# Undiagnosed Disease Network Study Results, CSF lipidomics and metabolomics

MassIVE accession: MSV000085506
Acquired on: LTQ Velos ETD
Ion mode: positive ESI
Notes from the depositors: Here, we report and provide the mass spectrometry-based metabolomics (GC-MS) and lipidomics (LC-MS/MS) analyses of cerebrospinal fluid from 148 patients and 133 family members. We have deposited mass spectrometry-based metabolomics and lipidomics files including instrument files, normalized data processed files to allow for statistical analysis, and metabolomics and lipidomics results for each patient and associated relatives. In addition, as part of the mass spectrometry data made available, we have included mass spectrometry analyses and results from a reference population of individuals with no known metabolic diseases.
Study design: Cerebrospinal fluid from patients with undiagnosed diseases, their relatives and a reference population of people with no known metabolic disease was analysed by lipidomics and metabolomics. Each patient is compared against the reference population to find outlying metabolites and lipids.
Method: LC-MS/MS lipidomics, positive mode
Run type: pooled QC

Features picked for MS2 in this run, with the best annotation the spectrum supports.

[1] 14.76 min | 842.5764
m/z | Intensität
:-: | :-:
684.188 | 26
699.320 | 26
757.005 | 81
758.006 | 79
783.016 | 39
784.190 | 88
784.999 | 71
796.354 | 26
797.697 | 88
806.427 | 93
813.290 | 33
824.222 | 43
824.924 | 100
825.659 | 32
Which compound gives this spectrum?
No annotation.

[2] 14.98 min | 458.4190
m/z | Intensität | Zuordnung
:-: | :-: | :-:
156.138 | 13 | C9H18NO+
174.149 | 74 | C9H20NO2+
325.310 | 66 | C21H41O2+
440.410 | 6 | C27H54NO3+ (loss of H2O)
458.420 | 100 | C27H56NO4+ precursor
Which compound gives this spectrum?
C27H56NO4+; most likely C27H55NO4 as [M+H]+. No structure assigned. Class: Fatty Acyls.
Candidates for C27H55NO4 [M+H]+, with the chance of each: CCCCCCCCCCCCCCCCCC(=O)OC(C)CN(CC(C)O)CC(C)O (in silico): 0.10 | not listed: 0.90

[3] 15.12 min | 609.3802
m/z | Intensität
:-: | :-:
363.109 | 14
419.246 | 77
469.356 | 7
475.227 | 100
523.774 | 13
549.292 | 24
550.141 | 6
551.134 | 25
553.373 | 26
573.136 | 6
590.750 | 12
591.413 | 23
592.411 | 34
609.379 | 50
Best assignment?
Unknown.

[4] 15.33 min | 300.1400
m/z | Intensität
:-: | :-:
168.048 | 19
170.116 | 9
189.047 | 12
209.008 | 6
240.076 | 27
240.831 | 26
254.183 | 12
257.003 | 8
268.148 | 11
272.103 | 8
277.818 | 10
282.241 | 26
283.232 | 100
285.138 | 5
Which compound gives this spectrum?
Unknown.

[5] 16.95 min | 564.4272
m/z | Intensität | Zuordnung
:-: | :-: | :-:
102.984 | 21 | C3H3O2S+
120.995 | 100 | C3H5O3S+
193.016 | 18 | C6H9O5S+
Best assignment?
Composition C30H62NO6S+; not identified further.

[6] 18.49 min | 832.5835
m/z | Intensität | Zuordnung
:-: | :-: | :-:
184.073 | 100 | C5H15NO4P+
What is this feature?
C48H83NO8P+; most likely C48H82NO8P as [M+H]+. No structure assigned. Class: Glycerophospholipids.

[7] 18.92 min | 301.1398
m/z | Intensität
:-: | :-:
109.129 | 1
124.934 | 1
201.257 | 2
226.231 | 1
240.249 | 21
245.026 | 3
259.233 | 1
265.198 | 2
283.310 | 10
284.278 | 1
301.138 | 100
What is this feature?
No confident match or formula.

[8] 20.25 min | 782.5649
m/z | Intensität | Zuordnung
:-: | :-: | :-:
146.982 | 100 | C2H5NaO4P+
467.253 | 6 | C23H41NaO6P+
577.518 | 53 | C37H69O4+
599.500 | 68 | C37H68NaO4+
723.493 | 19 | C39H73NaO8P+ (loss of C3H9N)
782.566 | 7 | C42H82NNaO8P+ precursor
What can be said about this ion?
[M+Na]+ of PC 34:1, C42H82NO8P.

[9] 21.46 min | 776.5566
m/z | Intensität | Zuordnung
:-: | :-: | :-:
91.054 | 9 | C7H7+
93.069 | 8 | C7H9+
95.085 | 6 | C7H11+
105.070 | 7 | C8H9+
107.085 | 6 | C8H11+
117.070 | 5 | C9H9+
119.085 | 9 | C9H11+
131.085 | 8 | C10H11+
133.101 | 6 | C10H13+
145.101 | 6 | C11H13+
184.073 | 13 | C5H15NO4P+
294.315 | 25 | C20H40N+
385.273 | 100 | C25H37O3+
392.292 | 26 | C20H43NO4P+
What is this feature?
Composition C45H79NO7P+; not identified further. Class: Glycerophospholipids.

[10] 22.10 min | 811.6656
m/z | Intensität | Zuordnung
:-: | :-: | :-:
184.074 | 100 | 
751.605 | 8 | 
752.620 | 21 | C44H85N2O5P+•
793.747 | 23 | 
Identity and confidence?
Level 3: SM 42:3;O2 | C47H91N2O6P | [M+H]+. Only the total of carbons and double bonds is known.

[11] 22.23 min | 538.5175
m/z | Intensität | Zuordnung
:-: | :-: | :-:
254.253 | 8 | 
282.243 | 100 | C17H32NO2+
300.261 | 34 | 
310.306 | 37 | 
328.300 | 12 | 
Which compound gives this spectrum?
Composition C34H68NO3+; not identified further.

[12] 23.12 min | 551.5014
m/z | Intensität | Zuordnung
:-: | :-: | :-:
95.085 | 33 | C7H11+
97.101 | 12 | C7H13+
109.101 | 26 | C8H13+
111.117 | 6 | C8H15+
123.117 | 16 | C9H15+
125.132 | 2 | C9H17+
137.132 | 8 | C10H17+
151.148 | 3 | C11H19+
165.163 | 2 | C12H21+
211.205 | 7 | C14H27O+
221.226 | 3 | C16H29+
239.236 | 16 | C16H31O+
267.268 | 3 | C18H35O+
551.503 | 100 | C35H67O4+ precursor
Which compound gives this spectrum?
Composition C35H67O4+; not identified further. Class: Glycerolipids.

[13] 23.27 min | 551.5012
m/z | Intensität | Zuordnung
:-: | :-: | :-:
95.085 | 51 | C7H11+
97.101 | 20 | C7H13+
109.101 | 37 | C8H13+
111.117 | 10 | C8H15+
123.117 | 23 | C9H15+
137.132 | 11 | C10H17+
151.148 | 5 | C11H19+
211.206 | 9 | C14H27O+
221.226 | 3 | C16H29+
239.236 | 16 | C16H31O+
267.268 | 3 | C18H35O+
439.202 | 4 | 
495.264 | 6 | 
551.503 | 100 | C35H67O4+ precursor
What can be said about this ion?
Composition C35H67O4+; not identified further. Class: Glycerolipids.

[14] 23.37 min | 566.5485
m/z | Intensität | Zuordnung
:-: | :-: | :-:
282.279 | 100 | C18H36NO+
283.263 | 4 | C18H35O2+
300.289 | 37 | C18H38NO2+
310.310 | 75 | C20H40NO+
328.321 | 26 | C20H42NO2+
What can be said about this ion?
C36H72NO3+; most likely C36H71NO3 as [M+H]+. No structure assigned. Class: Fatty Acyls.
Candidates for C36H71NO3 [M+H]+, with the chance of each: N-hexadecanoyl-N-(2-hydroxyethyl)octadecanamide, CCCCCCCCCCCCCCCCCC(=O)N(CCO)C(=O)CCCCCCCCCCCCCCC: 0.06 | CCCCCCCCCCCCCCCCCC(=O)NCCOC(=O)CCCCCCCCCCCCCCC (in silico): 0.03 | CCCCCCCCCCCCCCCCCC(=O)OCCNC(=O)CCCCCCCCCCCCCCC (in silico): 0.03 | not listed: 0.88

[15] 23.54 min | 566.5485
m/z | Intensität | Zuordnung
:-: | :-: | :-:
281.295 | 8 | 
282.279 | 100 | C18H36NO+
283.282 | 7 | 
299.305 | 11 | 
300.289 | 25 | C18H38NO2+
309.326 | 7 | 
310.310 | 78 | C20H40NO+
311.315 | 8 | 
327.336 | 11 | 
328.319 | 15 | 
Which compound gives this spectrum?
C36H72NO3+; most likely C36H71NO3 as [M+H]+. No structure assigned. Class: Fatty Acyls.
Candidates for C36H71NO3 [M+H]+, with the chance of each: N-hexadecanoyl-N-(2-hydroxyethyl)octadecanamide, CCCCCCCCCCCCCCCCCC(=O)N(CCO)C(=O)CCCCCCCCCCCCCCC: 0.06 | CCCCCCCCCCCCCCCCCC(=O)NCCOC(=O)CCCCCCCCCCCCCCC (in silico): 0.03 | CCCCCCCCCCCCCCCCCC(=O)OCCNC(=O)CCCCCCCCCCCCCCC (in silico): 0.03 | not listed: 0.88

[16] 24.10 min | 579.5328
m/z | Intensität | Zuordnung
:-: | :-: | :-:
95.085 | 35 | C7H11+
97.101 | 14 | C7H13+
109.101 | 26 | C8H13+
111.117 | 8 | C8H15+
123.117 | 17 | C9H15+
125.132 | 3 | C9H17+
137.132 | 9 | C10H17+
151.148 | 4 | C11H19+
165.164 | 3 | C12H21+
221.226 | 3 | C16H29+
239.237 | 14 | C16H31O+
249.258 | 2 | C18H33+
267.268 | 9 | C18H35O+
579.534 | 100 | C37H71O4+ precursor
Annotation?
Composition C37H71O4+; not identified further. Class: Glycerolipids.

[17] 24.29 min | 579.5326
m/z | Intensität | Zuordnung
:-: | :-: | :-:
95.085 | 28 | C7H11+
97.101 | 13 | C7H13+
109.101 | 23 | C8H13+
111.117 | 7 | C8H15+
123.117 | 13 | C9H15+
125.132 | 2 | C9H17+
137.132 | 6 | C10H17+
151.148 | 3 | C11H19+
165.163 | 2 | C12H21+
221.226 | 2 | C16H29+
239.237 | 10 | C16H31O+
249.258 | 2 | C18H33+
267.268 | 7 | C18H35O+
579.534 | 100 | C37H71O4+ precursor
Annotation?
Composition C37H71O4+; not identified further. Class: Glycerolipids.

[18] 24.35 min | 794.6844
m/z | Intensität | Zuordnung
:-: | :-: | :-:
252.268 | 11 | C17H34N+
264.268 | 100 | C18H34N+
282.279 | 11 | C18H36NO+
616.639 | 4 | C42H82NO+
Annotation?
C48H92NO7+; most likely C48H93NO8 as [M+H-H2O]+. No structure assigned. Class: Sphingolipids.

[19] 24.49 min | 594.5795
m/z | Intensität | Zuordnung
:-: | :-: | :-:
95.085 | 5 | C7H11+
283.263 | 9 | C18H35O2+
309.326 | 6 | 
310.310 | 100 | C20H40NO+
311.316 | 6 | 
327.337 | 8 | 
328.320 | 19 | C20H42NO2+
338.342 | 13 | C22H44NO+
594.583 | 21 | C38H76NO3+ precursor
Annotation?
C38H76NO3+; most likely C38H75NO3 as [M+H]+. No structure assigned. Class: Fatty Acyls.
Candidates for C38H75NO3 [M+H]+, with the chance of each: 2-(octadecanoylamino)ethyl octadecanoate, CCCCCCCCCCCCCCCCCC(=O)NCCOC(=O)CCCCCCCCCCCCCCCCC: 0.18 | N-(2-hydroxyethyl)-N-octadecanoyloctadecanamide, CCCCCCCCCCCCCCCCCC(=O)N(CCO)C(=O)CCCCCCCCCCCCCCCCC: 0.03 | not listed: 0.79

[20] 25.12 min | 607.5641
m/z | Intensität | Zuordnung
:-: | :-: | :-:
95.085 | 25 | C7H11+
97.101 | 14 | C7H13+
109.101 | 19 | C8H13+
111.117 | 8 | C8H15+
123.117 | 12 | C9H15+
125.132 | 2 | C9H17+
137.132 | 6 | C10H17+
151.148 | 3 | C11H19+
165.164 | 1 | C12H21+
249.258 | 4 | C18H33+
267.268 | 13 | C18H35O+
495.267 | 2 | 
607.565 | 100 | C39H75O4+ precursor
What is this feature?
Composition C39H75O4+; not identified further. Class: Glycerolipids.

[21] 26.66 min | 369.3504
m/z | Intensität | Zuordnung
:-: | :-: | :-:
95.085 | 4 | C7H11+
109.101 | 6 | C8H13+
135.117 | 10 | C10H15+
147.117 | 13 | C11H15+
149.132 | 6 | C11H17+
161.132 | 14 | C12H17+
175.148 | 7 | C13H19+
189.164 | 5 | C14H21+
215.179 | 6 | C16H23+
233.226 | 4 | C17H29+
243.210 | 7 | C18H27+
257.226 | 5 | C19H29+
259.242 | 6 | C19H31+
369.351 | 100 | C27H45+ precursor
What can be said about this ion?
Composition C27H45+; not identified further. Class: Steroids and steroid derivatives.

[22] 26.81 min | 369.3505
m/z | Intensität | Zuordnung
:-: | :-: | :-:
95.085 | 5 | C7H11+
109.101 | 7 | C8H13+
135.117 | 11 | C10H15+
147.117 | 14 | C11H15+
149.132 | 6 | C11H17+
161.132 | 14 | C12H17+
175.148 | 7 | C13H19+
189.164 | 5 | C14H21+
203.179 | 5 | C15H23+
215.179 | 5 | C16H23+
243.210 | 7 | C18H27+
259.242 | 6 | C19H31+
287.273 | 5 | C21H35+ (loss of C6H10)
369.351 | 100 | C27H45+ precursor
Annotation?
Composition C27H45+; not identified further. Class: Steroids and steroid derivatives.

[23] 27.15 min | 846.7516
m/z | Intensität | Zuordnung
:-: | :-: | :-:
95.085 | 25 | C7H11+
109.101 | 18 | C8H13+
121.101 | 14 | C9H13+
123.117 | 14 | C9H15+
135.117 | 13 | C10H15+
137.132 | 8 | C10H17+
237.221 | 12 | C16H29O+
263.237 | 15 | C18H31O+
265.252 | 9 | C18H33O+
547.472 | 55 | C35H63O4+
549.487 | 100 | C35H65O4+
573.487 | 53 | C37H65O4+
575.503 | 60 | C37H67O4+
601.519 | 38 | C39H69O4+
Which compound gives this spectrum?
triacylglycerol; TG 50:3; C53H96O6; [M+NH4]+. Only the total of carbons and double bonds is known.

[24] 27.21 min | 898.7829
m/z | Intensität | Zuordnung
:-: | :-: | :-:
93.070 | 4 | C7H9+
95.085 | 16 | C7H11+
109.101 | 10 | C8H13+
121.101 | 9 | C9H13+
123.117 | 8 | C9H15+
135.117 | 9 | C10H15+
149.132 | 6 | C11H17+
163.148 | 5 | C12H19+
245.226 | 5 | C18H29+
263.237 | 15 | C18H31O+
265.252 | 10 | C18H33O+
339.289 | 5 | C21H39O3+
599.503 | 55 | C39H67O4+
601.518 | 100 | C39H69O4+
Best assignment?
Level 3: TG 54:5 | C57H100O6 | [M+NH4]+.

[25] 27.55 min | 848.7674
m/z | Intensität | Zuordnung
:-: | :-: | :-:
95.085 | 13 | C7H11+
97.101 | 6 | C7H13+
109.101 | 10 | C8H13+
121.101 | 8 | C9H13+
123.117 | 6 | C9H15+
135.117 | 9 | C10H15+
149.132 | 5 | C11H17+
237.221 | 9 | C16H29O+
239.237 | 5 | C16H31O+
265.252 | 14 | C18H33O+
549.487 | 100 | C35H65O4+
575.503 | 58 | C37H67O4+
577.518 | 49 | C37H69O4+
603.534 | 20 | C39H71O4+
What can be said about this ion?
Level 3: TG 50:2 | C53H98O6 | [M+NH4]+. Sum composition; the individual chains are not resolved.

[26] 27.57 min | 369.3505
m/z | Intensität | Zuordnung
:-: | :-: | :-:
95.085 | 7 | C7H11+
109.101 | 10 | C8H13+
135.117 | 16 | C10H15+
147.117 | 21 | C11H15+
149.132 | 9 | C11H17+
161.132 | 20 | C12H17+
175.148 | 10 | C13H19+
189.164 | 6 | C14H21+
203.180 | 6 | C15H23+
215.179 | 8 | C16H23+
243.211 | 8 | C18H27+
257.226 | 7 | C19H29+
259.242 | 9 | C19H31+
369.352 | 100 | C27H45+ precursor
Annotation?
Composition C27H45+; not identified further. Class: Steroids and steroid derivatives.

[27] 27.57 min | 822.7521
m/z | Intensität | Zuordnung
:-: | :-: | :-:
95.085 | 16 | C7H11+
97.101 | 7 | C7H13+
109.101 | 12 | C8H13+
111.117 | 5 | C8H15+
121.101 | 5 | C9H13+
123.117 | 7 | C9H15+
135.117 | 5 | C10H15+
211.206 | 8 | C14H27O+
239.237 | 9 | C16H31O+
265.252 | 10 | C18H33O+
523.472 | 66 | C33H63O4+
549.487 | 100 | C35H65O4+
551.503 | 19 | C35H67O4+
577.518 | 53 | C37H69O4+
Annotation?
Lipid: TG 48:1 (C51H96O6, [M+NH4]+). Only the total of carbons and double bonds is known.

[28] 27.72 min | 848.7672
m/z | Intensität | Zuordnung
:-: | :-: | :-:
95.085 | 14 | C7H11+
97.101 | 4 | C7H13+
109.101 | 11 | C8H13+
121.101 | 4 | C9H13+
123.117 | 8 | C9H15+
135.117 | 4 | C10H15+
239.237 | 10 | C16H31O+
263.237 | 7 | C18H31O+
313.273 | 6 | C19H37O3+
549.487 | 24 | C35H65O4+
551.503 | 48 | C35H67O4+
575.503 | 100 | C37H67O4+
577.518 | 18 | C37H69O4+
603.534 | 6 | C39H71O4+
What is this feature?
Lipid: TG 50:2 (C53H98O6, [M+NH4]+). Sum composition; the individual chains are not resolved.

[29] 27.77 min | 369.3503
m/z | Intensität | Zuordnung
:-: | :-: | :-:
95.085 | 5 | C7H11+
109.101 | 6 | C8H13+
135.117 | 11 | C10H15+
147.117 | 14 | C11H15+
149.132 | 6 | C11H17+
161.132 | 14 | C12H17+
175.148 | 7 | C13H19+
189.164 | 4 | C14H21+
203.179 | 5 | C15H23+
215.179 | 5 | C16H23+
233.226 | 4 | C17H29+
243.211 | 6 | C18H27+
259.242 | 5 | C19H31+
369.352 | 100 | C27H45+ precursor
Identity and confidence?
Composition C27H45+; not identified further. Class: Steroids and steroid derivatives.

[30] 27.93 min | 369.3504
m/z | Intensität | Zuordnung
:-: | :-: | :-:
95.085 | 5 | C7H11+
109.101 | 6 | C8H13+
135.117 | 10 | C10H15+
147.117 | 14 | C11H15+
149.132 | 6 | C11H17+
161.132 | 15 | C12H17+
175.148 | 6 | C13H19+
189.164 | 5 | C14H21+
215.179 | 6 | C16H23+
243.210 | 7 | C18H27+
257.226 | 5 | C19H29+
259.242 | 5 | C19H31+
287.273 | 5 | C21H35+ (loss of C6H10)
369.351 | 100 | C27H45+ precursor
Best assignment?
Composition C27H45+; not identified further. Class: Steroids and steroid derivatives.

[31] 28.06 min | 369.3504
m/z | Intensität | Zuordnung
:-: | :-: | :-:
95.085 | 5 | C7H11+
109.101 | 7 | C8H13+
135.117 | 11 | C10H15+
147.117 | 14 | C11H15+
149.132 | 6 | C11H17+
161.132 | 14 | C12H17+
175.148 | 7 | C13H19+
189.164 | 5 | C14H21+
215.179 | 5 | C16H23+
233.226 | 4 | C17H29+
243.211 | 6 | C18H27+
257.226 | 5 | C19H29+
259.242 | 6 | C19H31+
369.351 | 100 | C27H45+ precursor
Which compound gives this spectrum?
Composition C27H45+; not identified further. Class: Steroids and steroid derivatives.

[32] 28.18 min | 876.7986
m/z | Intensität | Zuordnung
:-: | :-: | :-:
95.085 | 19 | C7H11+
97.101 | 7 | C7H13+
109.101 | 13 | C8H13+
121.101 | 8 | C9H13+
123.117 | 7 | C9H15+
135.117 | 8 | C10H15+
137.132 | 6 | C10H17+
239.237 | 8 | C16H31O+
265.252 | 16 | C18H33O+
575.503 | 31 | C37H67O4+
577.518 | 100 | C37H69O4+
579.533 | 28 | C37H71O4+
603.534 | 76 | C39H71O4+
605.547 | 6 | 
What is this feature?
[M+NH4]+ of TG 52:2, C55H102O6 (rule-based lipid annotation).

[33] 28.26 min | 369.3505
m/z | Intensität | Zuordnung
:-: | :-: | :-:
95.085 | 5 | C7H11+
109.101 | 6 | C8H13+
135.117 | 11 | C10H15+
147.117 | 14 | C11H15+
149.132 | 7 | C11H17+
161.132 | 16 | C12H17+
175.148 | 7 | C13H19+
189.164 | 5 | C14H21+
203.179 | 5 | C15H23+
215.179 | 6 | C16H23+
233.226 | 5 | C17H29+
243.211 | 6 | C18H27+
259.242 | 6 | C19H31+
369.352 | 100 | C27H45+ precursor
Which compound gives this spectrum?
Composition C27H45+; not identified further. Class: Steroids and steroid derivatives.
